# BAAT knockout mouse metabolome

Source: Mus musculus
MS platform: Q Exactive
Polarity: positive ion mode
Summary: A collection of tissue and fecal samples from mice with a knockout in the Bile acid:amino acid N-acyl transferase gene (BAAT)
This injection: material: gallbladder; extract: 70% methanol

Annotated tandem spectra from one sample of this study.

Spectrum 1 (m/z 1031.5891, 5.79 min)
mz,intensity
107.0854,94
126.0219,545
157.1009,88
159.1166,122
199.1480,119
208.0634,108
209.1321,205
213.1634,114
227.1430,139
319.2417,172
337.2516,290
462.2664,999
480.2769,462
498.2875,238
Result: The ion is C52H91N2O14S2+. Likely class: Steroids and steroid derivatives.
Peak assignments: 107.0854: C8H11+; 126.0219: C2H8NO3S+; 157.1009: C12H13+; 159.1166: C12H15+; 199.1480: C15H19+; 208.0634: C7H14NO4S+; 213.1634: C16H21+; 227.1430: C16H19O+; 462.2664: C26H40NO4S+
Possible structures for C26H45NO7S [2M+H]+ (probability): taurohyocholic acid, CC(CCC(=O)NCCS(=O)(=O)O)C1CCC2C3C(O)C(O)C4CC(O)CCC4(C)C3CCC12C: 30%; something else: 70%

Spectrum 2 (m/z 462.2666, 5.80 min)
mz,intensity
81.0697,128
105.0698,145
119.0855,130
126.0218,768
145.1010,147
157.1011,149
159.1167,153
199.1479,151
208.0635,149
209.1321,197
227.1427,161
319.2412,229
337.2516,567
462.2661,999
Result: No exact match. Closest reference: Taurocholic acid, CC(CCC(=O)NCCS(=O)(=O)O)C1CCC2C3C(O)CC4CC(O)CCC4(C)C3CC(O)C12C ([M+H-2H2O]+ 480.2778), shifted by -18.0106 (-H2O). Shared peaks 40, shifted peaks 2. That gives C26H40NO4S+. The link is tentative. Possibly an in-source product of 1.
Peak assignments: 81.0697: C6H9+; 105.0698: C8H9+; 119.0855: C9H11+; 126.0218: C2H8NO3S+; 145.1010: C11H13+; 157.1011: C12H13+; 159.1167: C12H15+; 199.1479: C15H19+; 208.0635: C7H14NO4S+; 209.1321: C16H17+; 319.2412: C24H31+ loss of C2H9NO4S; 337.2516: C24H33O+ loss of C2H7NO3S; 462.2661: C26H40NO4S+ precursor

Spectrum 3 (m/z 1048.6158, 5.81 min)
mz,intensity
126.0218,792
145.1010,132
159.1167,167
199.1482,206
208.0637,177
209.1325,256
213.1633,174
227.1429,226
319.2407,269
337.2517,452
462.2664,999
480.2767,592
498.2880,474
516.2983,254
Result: The ion is C52H94N3O14S2+. Another ion of the same compound would help confirm this.
Peak assignments: 126.0218: C2H8NO3S+; 145.1010: C11H13+; 159.1167: C12H15+; 199.1482: C15H19+; 208.0637: C7H14NO4S+; 213.1633: C16H21+; 227.1429: C16H19O+

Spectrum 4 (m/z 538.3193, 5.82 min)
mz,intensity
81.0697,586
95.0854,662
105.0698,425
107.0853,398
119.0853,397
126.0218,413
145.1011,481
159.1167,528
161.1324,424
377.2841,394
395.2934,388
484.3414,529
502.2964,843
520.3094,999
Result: The ion is C29H48NO6S+. Likely class: Steroids and steroid derivatives.
Peak assignments: 81.0697: C6H9+; 95.0854: C7H11+; 105.0698: C8H9+; 107.0853: C8H11+; 119.0853: C9H11+; 126.0218: C2H8NO3S+; 145.1011: C11H13+; 159.1167: C12H15+; 161.1324: C12H17+; 377.2841: C27H37O+ loss of C2H11NO5S; 395.2934: C27H39O2+ loss of C2H9NO4S; 502.2964: C29H44NO4S+ loss of 2 H2O; 520.3094: C29H46NO5S+ loss of H2O

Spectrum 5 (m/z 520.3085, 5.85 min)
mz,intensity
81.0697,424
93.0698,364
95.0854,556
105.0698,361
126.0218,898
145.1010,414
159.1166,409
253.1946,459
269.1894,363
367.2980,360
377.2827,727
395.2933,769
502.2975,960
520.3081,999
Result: The ion is C29H46NO5S+. Another ion of the same compound would help confirm this.
Peak assignments: 81.0697: C6H9+; 93.0698: C7H9+; 95.0854: C7H11+; 105.0698: C8H9+; 126.0218: C2H8NO3S+; 145.1010: C11H13+; 159.1166: C12H15+; 253.1946: C19H25+; 269.1894: C19H25O+; 367.2980: C26H39O+ loss of C3H7NO4S; 377.2827: C27H37O+ loss of C2H9NO4S; 395.2933: C27H39O2+ loss of C2H7NO3S; 502.2975: C29H44NO4S+ loss of H2O; 520.3081: C29H46NO5S+ precursor

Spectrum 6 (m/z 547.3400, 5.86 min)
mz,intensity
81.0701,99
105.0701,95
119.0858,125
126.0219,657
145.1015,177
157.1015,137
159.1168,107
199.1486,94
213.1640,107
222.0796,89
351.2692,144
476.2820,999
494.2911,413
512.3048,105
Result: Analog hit: Taurocholic acid | CC(CCC(=O)NCCS(=O)(=O)O)C1CCC2C3C(O)CC4CC(O)CCC4(C)C3CC(O)C12C | [M+NH4]+ | delta +14.0157 | +CH2. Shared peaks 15, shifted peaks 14. Likely C27H47NO7S, observed as [M+NH4]+. Treat the relationship as a lead only.
Peak assignments: 81.0701: C6H9+; 105.0701: C8H9+; 119.0858: C9H11+; 126.0219: C2H8NO3S+; 145.1015: C11H13+; 157.1015: C12H13+; 159.1168: C12H15+; 199.1486: C15H19+; 213.1640: C16H21+; 222.0796: C8H16NO4S+; 351.2692: C25H35O+ loss of C2H16N2O6S; 476.2820: C27H42NO4S+ loss of H9NO3; 494.2911: C27H44NO5S+ loss of 2 H2O + NH3; 512.3048: C27H46NO6S+ loss of H2O + NH3

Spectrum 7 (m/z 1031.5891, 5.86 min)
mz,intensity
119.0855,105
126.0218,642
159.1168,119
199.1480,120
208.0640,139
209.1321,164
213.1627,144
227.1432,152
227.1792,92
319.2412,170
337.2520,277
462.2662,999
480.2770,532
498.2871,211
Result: The ion is C52H91N2O14S2+. Likely class: Steroids and steroid derivatives.
Peak assignments: 119.0855: C9H11+; 126.0218: C2H8NO3S+; 159.1168: C12H15+; 199.1480: C15H19+; 208.0640: C7H14NO4S+; 213.1627: C16H21+; 227.1432: C16H19O+; 227.1792: C17H23+; 462.2662: C26H40NO4S+; 480.2770: C26H42NO5S+
Possible structures for C26H45NO7S [2M+H]+ (probability): Taurocholic acid, CC(CCC(=O)NCCS(=O)(=O)O)C1CCC2C3C(O)CC4CC(O)CCC4(C)C3CC(O)C12C: 30%; something else: 70%

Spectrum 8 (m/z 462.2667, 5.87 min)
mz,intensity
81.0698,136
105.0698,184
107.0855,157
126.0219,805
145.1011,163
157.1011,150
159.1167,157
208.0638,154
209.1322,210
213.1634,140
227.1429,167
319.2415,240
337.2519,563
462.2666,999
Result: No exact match. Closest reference: Taurocholic acid, CC(CCC(=O)NCCS(=O)(=O)O)C1CCC2C3C(O)CC4CC(O)CCC4(C)C3CC(O)C12C ([M+H-2H2O]+ 480.2778), shifted by -18.0106 (-H2O). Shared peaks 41, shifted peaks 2. That gives C26H40NO4S+. The formula is firmer than the structure. May be an in-source fragment of 3.
Peak assignments: 81.0698: C6H9+; 105.0698: C8H9+; 107.0855: C8H11+; 126.0219: C2H8NO3S+; 145.1011: C11H13+; 157.1011: C12H13+; 159.1167: C12H15+; 208.0638: C7H14NO4S+; 209.1322: C16H17+; 213.1634: C16H21+; 319.2415: C24H31+ loss of C2H9NO4S; 337.2519: C24H33O+ loss of C2H7NO3S; 462.2666: C26H40NO4S+ precursor

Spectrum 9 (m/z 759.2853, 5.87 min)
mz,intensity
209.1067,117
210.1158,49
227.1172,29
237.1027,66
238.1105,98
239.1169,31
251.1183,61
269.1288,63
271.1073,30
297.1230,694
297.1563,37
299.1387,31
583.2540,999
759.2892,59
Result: Unknown.

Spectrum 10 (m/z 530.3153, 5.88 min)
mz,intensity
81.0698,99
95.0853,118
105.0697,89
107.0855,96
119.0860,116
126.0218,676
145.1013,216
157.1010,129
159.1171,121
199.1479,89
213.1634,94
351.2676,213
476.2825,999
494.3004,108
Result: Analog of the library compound (CC(CCCNCCS(=O)(=O)O)C1CCC2C3C(O)CC4CC(O)CCC4(C)C3CC(O)C12C); mass difference +27.9949, +CO. 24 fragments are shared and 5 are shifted. Likely C27H47NO7S, observed as [M+H]+. The scaffold is a hypothesis.
Peak assignments: 81.0698: C6H9+; 95.0853: C7H11+; 105.0697: C8H9+; 107.0855: C8H11+; 119.0860: C9H11+; 126.0218: C2H8NO3S+; 145.1013: C11H13+; 157.1010: C12H13+; 159.1171: C12H15+; 199.1479: C15H19+; 213.1634: C16H21+; 351.2676: C25H35O+ loss of C2H13NO6S; 476.2825: C27H42NO4S+ loss of 3 H2O

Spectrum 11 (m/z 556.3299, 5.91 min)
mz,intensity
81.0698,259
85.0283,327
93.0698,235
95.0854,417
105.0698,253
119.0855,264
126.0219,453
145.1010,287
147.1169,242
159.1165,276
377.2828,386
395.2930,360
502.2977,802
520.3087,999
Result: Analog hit: Taurodeoxycholic acid | CC(CCC(=O)NCCS(=O)(=O)O)C1CCC2C3CCC4CC(O)CCC4(C)C3CC(O)C12C | [M+H]+ | delta +56.0262 | +C3H4O. 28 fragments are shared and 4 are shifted. So [M+H]+ of C29H49NO7S. The scaffold is a hypothesis.
Peak assignments: 81.0698: C6H9+; 93.0698: C7H9+; 95.0854: C7H11+; 105.0698: C8H9+; 119.0855: C9H11+; 126.0219: C2H8NO3S+; 145.1010: C11H13+; 147.1169: C11H15+; 159.1165: C12H15+; 377.2828: C27H37O+ loss of C2H13NO6S; 395.2930: C27H39O2+ loss of C2H11NO5S; 520.3087: C29H46NO5S+ loss of 2 H2O

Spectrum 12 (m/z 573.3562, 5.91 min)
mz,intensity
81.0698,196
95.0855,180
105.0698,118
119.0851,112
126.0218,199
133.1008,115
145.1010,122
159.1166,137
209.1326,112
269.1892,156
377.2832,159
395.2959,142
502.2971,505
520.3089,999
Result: The ion is C29H53N2O7S+. Likely class: Steroids and steroid derivatives.
Peak assignments: 81.0698: C6H9+; 95.0855: C7H11+; 105.0698: C8H9+; 119.0851: C9H11+; 126.0218: C2H8NO3S+; 133.1008: C10H13+; 145.1010: C11H13+; 159.1166: C12H15+; 269.1892: C19H25O+; 395.2959: C24H43O2S+ loss of C5H10N2O5; 502.2971: C29H44NO4S+ loss of H9NO3; 520.3089: C29H46NO5S+ loss of 2 H2O + NH3

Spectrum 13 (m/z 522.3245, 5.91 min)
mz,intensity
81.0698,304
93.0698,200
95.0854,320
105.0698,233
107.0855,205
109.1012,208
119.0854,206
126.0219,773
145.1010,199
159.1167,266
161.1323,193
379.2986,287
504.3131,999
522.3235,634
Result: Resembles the [M+H-2H2O]+ spectrum of (((3a,4b,7a)-3,4,7-trihydroxy-24-oxocholan-24-yl)amino)ethanesulfonic acid (CC(CCC(=O)NCCS(=O)(=O)O)C1CCC2C3C(O)CC4C(O)C(O)CCC4(C)C3CCC12C, m/z 480.2778); the precursor differs by +C3H6. 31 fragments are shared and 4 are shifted. That gives C29H48NO5S+. Treat the relationship as a lead only.
Peak assignments: 81.0698: C6H9+; 93.0698: C7H9+; 95.0854: C7H11+; 105.0698: C8H9+; 107.0855: C8H11+; 109.1012: C8H13+; 119.0854: C9H11+; 126.0219: C2H8NO3S+; 145.1010: C11H13+; 159.1167: C12H15+; 161.1323: C12H17+; 379.2986: C27H39O+ loss of C2H9NO4S; 522.3235: C29H48NO5S+ precursor

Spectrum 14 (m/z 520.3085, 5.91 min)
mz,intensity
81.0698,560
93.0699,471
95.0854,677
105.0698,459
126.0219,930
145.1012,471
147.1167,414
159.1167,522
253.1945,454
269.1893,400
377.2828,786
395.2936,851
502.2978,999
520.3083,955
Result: The ion is C29H46NO5S+. Another ion of the same compound would help confirm this.
Peak assignments: 81.0698: C6H9+; 93.0699: C7H9+; 95.0854: C7H11+; 105.0698: C8H9+; 126.0219: C2H8NO3S+; 145.1012: C11H13+; 147.1167: C11H15+; 159.1167: C12H15+; 253.1945: C19H25+; 269.1893: C19H25O+; 377.2828: C27H37O+ loss of C2H9NO4S; 395.2936: C27H39O2+ loss of C2H7NO3S; 502.2978: C29H44NO4S+ loss of H2O; 520.3083: C29H46NO5S+ precursor

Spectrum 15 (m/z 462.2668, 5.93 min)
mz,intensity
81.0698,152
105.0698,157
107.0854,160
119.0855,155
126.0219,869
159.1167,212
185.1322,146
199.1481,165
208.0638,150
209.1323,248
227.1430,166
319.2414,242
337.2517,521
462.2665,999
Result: Level 3: related to the [M+H-2H2O]+ ion of Taurocholic acid, CC(CCC(=O)NCCS(=O)(=O)O)C1CCC2C3C(O)CC4CC(O)CCC4(C)C3CC(O)C12C, with -H2O (-18.0106 Da). (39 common, 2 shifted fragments) Ion formula C26H40NO4S+. Treat the relationship as a lead only.
Peak assignments: 81.0698: C6H9+; 105.0698: C8H9+; 107.0854: C8H11+; 119.0855: C9H11+; 126.0219: C2H8NO3S+; 159.1167: C12H15+; 185.1322: C14H17+; 199.1481: C15H19+; 208.0638: C7H14NO4S+; 209.1323: C16H17+; 319.2414: C24H31+ loss of C2H9NO4S; 337.2517: C24H33O+ loss of C2H7NO3S; 462.2665: C26H40NO4S+ precursor

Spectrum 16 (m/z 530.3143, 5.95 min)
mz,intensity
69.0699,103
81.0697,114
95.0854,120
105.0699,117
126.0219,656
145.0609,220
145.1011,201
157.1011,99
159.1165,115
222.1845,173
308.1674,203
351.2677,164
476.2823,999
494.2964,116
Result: Ion C27H48NO7S+, likely [M+H]+ of C27H47NO7S; structure open. Likely class: Steroids and steroid derivatives.
Peak assignments: 69.0699: C5H9+; 81.0697: C6H9+; 95.0854: C7H11+; 105.0699: C8H9+; 126.0219: C2H8NO3S+; 145.1011: C11H13+; 157.1011: C12H13+; 159.1165: C12H15+; 222.1845: C14H24NO+; 308.1674: C17H26NO2S+; 351.2677: C25H35O+ loss of C2H13NO6S; 476.2823: C27H42NO4S+ loss of 3 H2O
Possible structures for C27H47NO7S [M+H]+ (probability): CC(CCCC(=O)NCCS(=O)(=O)O)C1CCC2C3C(O)CC4CC(O)CCC4(C)C3CC(O)C12C (in silico): 15%; CCC12C(O)CC3C(C(O)CC4CC(O)CCC43C)C1CCC2C(C)CCC(=O)NCCS(=O)(=O)O: 3%; something else: 82%

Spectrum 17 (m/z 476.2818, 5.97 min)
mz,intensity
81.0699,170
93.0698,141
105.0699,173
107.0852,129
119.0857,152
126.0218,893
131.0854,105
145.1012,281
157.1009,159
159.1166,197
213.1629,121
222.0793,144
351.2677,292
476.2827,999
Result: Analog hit: (((7a,12b)-7,12-dihydroxy-24-oxocholan-24-yl)amino)ethanesulfonic acid | CC(CCC(=O)NCCS(=O)(=O)O)C1CCC2C3C(O)CC4CCCCC4(C)C3CC(O)C12C | [M+H-2H2O]+ | delta +12.0000 | +C. (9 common, 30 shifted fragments) Ion formula C27H42NO4S+. The scaffold is a hypothesis. Co-elutes with 16, which gives this ion as a fragment: possibly formed in the source.
Peak assignments: 81.0699: C6H9+; 93.0698: C7H9+; 105.0699: C8H9+; 107.0852: C8H11+; 119.0857: C9H11+; 126.0218: C2H8NO3S+; 131.0854: C10H11+; 145.1012: C11H13+; 157.1009: C12H13+; 159.1166: C12H15+; 213.1629: C16H21+; 351.2677: C25H35O+ loss of C2H7NO3S; 476.2827: C27H42NO4S+ precursor

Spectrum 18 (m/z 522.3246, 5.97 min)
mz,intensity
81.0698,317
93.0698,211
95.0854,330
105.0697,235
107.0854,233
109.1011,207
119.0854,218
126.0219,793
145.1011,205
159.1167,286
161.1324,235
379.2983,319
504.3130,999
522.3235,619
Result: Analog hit: (((7a,12b)-7,12-dihydroxy-24-oxocholan-24-yl)amino)ethanesulfonic acid | CC(CCC(=O)NCCS(=O)(=O)O)C1CCC2C3C(O)CC4CCCCC4(C)C3CC(O)C12C | [M+H-2H2O]+ | delta +58.0419 | +C3H6O. (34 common, 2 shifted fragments) Ion formula C29H48NO5S+. The link is tentative.
Peak assignments: 81.0698: C6H9+; 93.0698: C7H9+; 95.0854: C7H11+; 105.0697: C8H9+; 107.0854: C8H11+; 109.1011: C8H13+; 119.0854: C9H11+; 126.0219: C2H8NO3S+; 145.1011: C11H13+; 159.1167: C12H15+; 161.1324: C12H17+; 379.2983: C27H39O+ loss of C2H9NO4S; 522.3235: C29H48NO5S+ precursor

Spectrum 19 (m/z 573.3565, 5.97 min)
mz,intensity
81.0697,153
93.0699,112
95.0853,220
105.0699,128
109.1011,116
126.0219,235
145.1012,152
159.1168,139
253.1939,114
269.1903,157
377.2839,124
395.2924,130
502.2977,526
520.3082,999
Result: Ion C29H53N2O7S+, likely [M+NH4]+ of C29H49NO7S; structure open. Likely class: Steroids and steroid derivatives.
Peak assignments: 81.0697: C6H9+; 93.0699: C7H9+; 95.0853: C7H11+; 105.0699: C8H9+; 109.1011: C8H13+; 126.0219: C2H8NO3S+; 145.1012: C11H13+; 159.1168: C12H15+; 253.1939: C19H25+; 269.1903: C19H25O+; 502.2977: C29H44NO4S+ loss of H9NO3; 520.3082: C29H46NO5S+ loss of 2 H2O + NH3

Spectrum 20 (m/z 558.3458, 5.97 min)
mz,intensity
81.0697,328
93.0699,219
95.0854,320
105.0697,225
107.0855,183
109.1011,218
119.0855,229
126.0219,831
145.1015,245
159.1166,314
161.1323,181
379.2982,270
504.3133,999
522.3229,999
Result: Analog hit: Taurodeoxycholic acid | CC(CCC(=O)NCCS(=O)(=O)O)C1CCC2C3CCC4CC(O)CCC4(C)C3CC(O)C12C | [M+H]+ | delta +58.0419 | +C3H6O. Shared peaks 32, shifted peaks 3. So [M+H]+ of C29H51NO7S. The link is tentative.
Peak assignments: 81.0697: C6H9+; 93.0699: C7H9+; 95.0854: C7H11+; 105.0697: C8H9+; 107.0855: C8H11+; 109.1011: C8H13+; 119.0855: C9H11+; 126.0219: C2H8NO3S+; 145.1015: C11H13+; 159.1166: C12H15+; 161.1323: C12H17+; 379.2982: C27H39O+ loss of C2H13NO6S; 522.3229: C29H48NO5S+ loss of 2 H2O

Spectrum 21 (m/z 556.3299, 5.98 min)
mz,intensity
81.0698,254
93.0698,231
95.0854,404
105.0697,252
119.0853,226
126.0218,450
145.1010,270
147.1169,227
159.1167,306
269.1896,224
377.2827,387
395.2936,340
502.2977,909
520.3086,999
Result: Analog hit: Taurodeoxycholic acid | CC(CCC(=O)NCCS(=O)(=O)O)C1CCC2C3CCC4CC(O)CCC4(C)C3CC(O)C12C | [M+H]+ | delta +56.0262 | +C3H4O. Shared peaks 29, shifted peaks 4. So [M+H]+ of C29H49NO7S. The link is tentative.
Peak assignments: 81.0698: C6H9+; 93.0698: C7H9+; 95.0854: C7H11+; 105.0697: C8H9+; 119.0853: C9H11+; 126.0218: C2H8NO3S+; 145.1010: C11H13+; 147.1169: C11H15+; 159.1167: C12H15+; 269.1896: C19H25O+; 377.2827: C27H37O+ loss of C2H13NO6S; 395.2936: C27H39O2+ loss of C2H11NO5S; 520.3086: C29H46NO5S+ loss of 2 H2O

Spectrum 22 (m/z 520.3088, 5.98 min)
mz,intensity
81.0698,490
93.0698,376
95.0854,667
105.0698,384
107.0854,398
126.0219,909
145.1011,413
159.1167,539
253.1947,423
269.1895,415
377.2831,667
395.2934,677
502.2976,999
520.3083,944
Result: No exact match. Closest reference: (((7a,12b)-7,12-dihydroxy-24-oxocholan-24-yl)amino)ethanesulfonic acid, CC(CCC(=O)NCCS(=O)(=O)O)C1CCC2C3C(O)CC4CCCCC4(C)C3CC(O)C12C ([M+H-2H2O]+ 464.2829), shifted by +56.0262 (+C3H4O). 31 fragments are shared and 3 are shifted. Ion formula C29H46NO5S+. The scaffold is a hypothesis. May be an in-source fragment of 19.
Peak assignments: 81.0698: C6H9+; 93.0698: C7H9+; 95.0854: C7H11+; 105.0698: C8H9+; 107.0854: C8H11+; 126.0219: C2H8NO3S+; 145.1011: C11H13+; 159.1167: C12H15+; 269.1895: C19H25O+; 377.2831: C27H37O+ loss of C2H9NO4S; 395.2934: C27H39O2+ loss of C2H7NO3S; 520.3083: C29H46NO5S+ precursor

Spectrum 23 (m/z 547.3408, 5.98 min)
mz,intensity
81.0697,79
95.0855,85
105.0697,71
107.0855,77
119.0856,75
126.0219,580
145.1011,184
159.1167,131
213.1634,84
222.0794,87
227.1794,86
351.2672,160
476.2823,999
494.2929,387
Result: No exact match. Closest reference: Taurocholic acid, CC(CCC(=O)NCCS(=O)(=O)O)C1CCC2C3C(O)CC4CC(O)CCC4(C)C3CC(O)C12C ([M+NH4]+ 533.3255), shifted by +14.0157 (+CH2). (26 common, 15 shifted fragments) That gives C27H47NO7S ([M+NH4]+). Probably one more CH2 (methylated form or homolog); the site is not known. The scaffold is a hypothesis.
Peak assignments: 81.0697: C6H9+; 95.0855: C7H11+; 105.0697: C8H9+; 107.0855: C8H11+; 119.0856: C9H11+; 126.0219: C2H8NO3S+; 145.1011: C11H13+; 159.1167: C12H15+; 213.1634: C16H21+; 222.0794: C8H16NO4S+; 227.1794: C17H23+; 476.2823: C27H42NO4S+ loss of H9NO3; 494.2929: C27H44NO5S+ loss of 2 H2O + NH3

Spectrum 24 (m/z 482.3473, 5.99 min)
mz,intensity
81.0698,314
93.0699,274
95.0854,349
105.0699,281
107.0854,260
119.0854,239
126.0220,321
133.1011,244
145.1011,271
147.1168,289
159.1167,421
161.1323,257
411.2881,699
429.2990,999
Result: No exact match. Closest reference: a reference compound, CCC1C(O)C2C(CC(O)C3(C)C(C(C)CC(C)C(=O)O)CCC23)C2(C)CCC(O)CC12 ([M+NH4]+ 468.3684), shifted by +13.9793 (+O -H2). (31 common, 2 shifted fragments) That gives C27H44O6 ([M+NH4]+). Probably CH2 oxidized to a carbonyl; the site is not known. The formula is firmer than the structure.
Peak assignments: 81.0698: C6H9+; 93.0699: C7H9+; 95.0854: C7H11+; 105.0699: C8H9+; 107.0854: C8H11+; 119.0854: C9H11+; 133.1011: C10H13+; 145.1011: C11H13+; 147.1168: C11H15+; 159.1167: C12H15+; 161.1323: C12H17+; 411.2881: C27H39O3+ loss of H9NO3; 429.2990: C27H41O4+ loss of 2 H2O + NH3

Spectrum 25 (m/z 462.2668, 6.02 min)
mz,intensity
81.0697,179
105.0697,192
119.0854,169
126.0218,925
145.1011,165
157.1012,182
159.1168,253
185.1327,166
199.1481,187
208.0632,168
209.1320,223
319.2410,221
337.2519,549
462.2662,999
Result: Level 3: related to the [M+H-2H2O]+ ion of Taurocholic acid, CC(CCC(=O)NCCS(=O)(=O)O)C1CCC2C3C(O)CC4CC(O)CCC4(C)C3CC(O)C12C, with -H2O (-18.0106 Da). (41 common, 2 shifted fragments) Ion formula C26H40NO4S+.
Peak assignments: 81.0697: C6H9+; 105.0697: C8H9+; 119.0854: C9H11+; 126.0218: C2H8NO3S+; 145.1011: C11H13+; 157.1012: C12H13+; 159.1168: C12H15+; 185.1327: C14H17+; 199.1481: C15H19+; 208.0632: C7H14NO4S+; 209.1320: C16H17+; 319.2410: C24H31+ loss of C2H9NO4S; 337.2519: C24H33O+ loss of C2H7NO3S; 462.2662: C26H40NO4S+ precursor

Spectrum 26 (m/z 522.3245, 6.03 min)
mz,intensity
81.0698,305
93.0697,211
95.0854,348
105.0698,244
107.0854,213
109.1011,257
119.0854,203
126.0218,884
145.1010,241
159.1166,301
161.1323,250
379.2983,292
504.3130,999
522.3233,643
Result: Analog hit: (((7a,12b)-7,12-dihydroxy-24-oxocholan-24-yl)amino)ethanesulfonic acid | CC(CCC(=O)NCCS(=O)(=O)O)C1CCC2C3C(O)CC4CCCCC4(C)C3CC(O)C12C | [M+H-2H2O]+ | delta +58.0419 | +C3H6O. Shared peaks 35, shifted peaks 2. Ion formula C29H48NO5S+. The formula is firmer than the structure. Possibly an in-source product of 20.
Peak assignments: 81.0698: C6H9+; 93.0697: C7H9+; 95.0854: C7H11+; 105.0698: C8H9+; 107.0854: C8H11+; 109.1011: C8H13+; 119.0854: C9H11+; 126.0218: C2H8NO3S+; 145.1010: C11H13+; 159.1166: C12H15+; 161.1323: C12H17+; 379.2983: C27H39O+ loss of C2H9NO4S; 522.3233: C29H48NO5S+ precursor

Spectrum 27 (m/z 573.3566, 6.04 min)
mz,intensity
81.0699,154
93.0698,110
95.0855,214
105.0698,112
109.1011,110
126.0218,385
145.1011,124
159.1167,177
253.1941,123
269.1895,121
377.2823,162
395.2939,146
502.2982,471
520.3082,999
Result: Ion C29H53N2O7S+, likely [M+NH4]+ of C29H49NO7S; structure open. Likely class: Steroids and steroid derivatives.
Peak assignments: 81.0699: C6H9+; 93.0698: C7H9+; 95.0855: C7H11+; 105.0698: C8H9+; 109.1011: C8H13+; 126.0218: C2H8NO3S+; 145.1011: C11H13+; 159.1167: C12H15+; 253.1941: C19H25+; 269.1895: C19H25O+; 502.2982: C29H44NO4S+ loss of H9NO3; 520.3082: C29H46NO5S+ loss of 2 H2O + NH3

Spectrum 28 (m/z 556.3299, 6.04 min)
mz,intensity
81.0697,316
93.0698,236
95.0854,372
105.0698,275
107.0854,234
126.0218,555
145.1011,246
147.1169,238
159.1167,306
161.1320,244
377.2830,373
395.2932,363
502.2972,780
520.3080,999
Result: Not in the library, but it fragments like Taurodeoxycholic acid (CC(CCC(=O)NCCS(=O)(=O)O)C1CCC2C3CCC4CC(O)CCC4(C)C3CC(O)C12C) offset by +56.0262 = +C3H4O. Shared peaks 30, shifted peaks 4. Formula C29H49NO7S, [M+H]+. The formula is firmer than the structure.
Peak assignments: 81.0697: C6H9+; 93.0698: C7H9+; 95.0854: C7H11+; 105.0698: C8H9+; 107.0854: C8H11+; 126.0218: C2H8NO3S+; 145.1011: C11H13+; 147.1169: C11H15+; 159.1167: C12H15+; 161.1320: C12H17+; 377.2830: C27H37O+ loss of C2H13NO6S; 395.2932: C27H39O2+ loss of C2H11NO5S; 520.3080: C29H46NO5S+ loss of 2 H2O

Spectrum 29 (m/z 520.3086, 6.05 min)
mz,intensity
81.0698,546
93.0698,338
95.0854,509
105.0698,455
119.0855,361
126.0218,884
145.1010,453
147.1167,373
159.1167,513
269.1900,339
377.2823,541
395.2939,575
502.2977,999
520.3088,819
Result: Level 3: related to the [M+H-2H2O]+ ion of Taurodeoxycholic acid, CC(CCC(=O)NCCS(=O)(=O)O)C1CCC2C3CCC4CC(O)CCC4(C)C3CC(O)C12C, with +C3H4O (+56.0262 Da). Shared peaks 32, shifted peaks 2. Ion formula C29H46NO5S+. Treat the relationship as a lead only. Possibly an in-source product of 27.
Peak assignments: 81.0698: C6H9+; 93.0698: C7H9+; 95.0854: C7H11+; 105.0698: C8H9+; 119.0855: C9H11+; 126.0218: C2H8NO3S+; 145.1010: C11H13+; 147.1167: C11H15+; 159.1167: C12H15+; 269.1900: C19H25O+; 377.2823: C27H37O+ loss of C2H9NO4S; 520.3088: C29H46NO5S+ precursor

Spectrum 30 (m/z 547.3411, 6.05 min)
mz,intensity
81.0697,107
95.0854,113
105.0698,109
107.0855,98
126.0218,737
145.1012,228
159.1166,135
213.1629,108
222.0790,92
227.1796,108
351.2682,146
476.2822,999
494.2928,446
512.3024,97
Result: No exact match. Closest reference: Taurocholic acid, CC(CCC(=O)NCCS(=O)(=O)O)C1CCC2C3C(O)CC4CC(O)CCC4(C)C3CC(O)C12C ([M+NH4]+ 533.3255), shifted by +14.0157 (+CH2). (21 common, 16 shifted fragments) Likely C27H47NO7S, observed as [M+NH4]+. Suggests one more CH2 (methylated form or homolog). The link is tentative.
Peak assignments: 81.0697: C6H9+; 95.0854: C7H11+; 105.0698: C8H9+; 107.0855: C8H11+; 126.0218: C2H8NO3S+; 145.1012: C11H13+; 159.1166: C12H15+; 213.1629: C16H21+; 222.0790: C8H16NO4S+; 227.1796: C17H23+; 476.2822: C27H42NO4S+ loss of H9NO3; 494.2928: C27H44NO5S+ loss of 2 H2O + NH3; 512.3024: C27H46NO6S+ loss of H2O + NH3
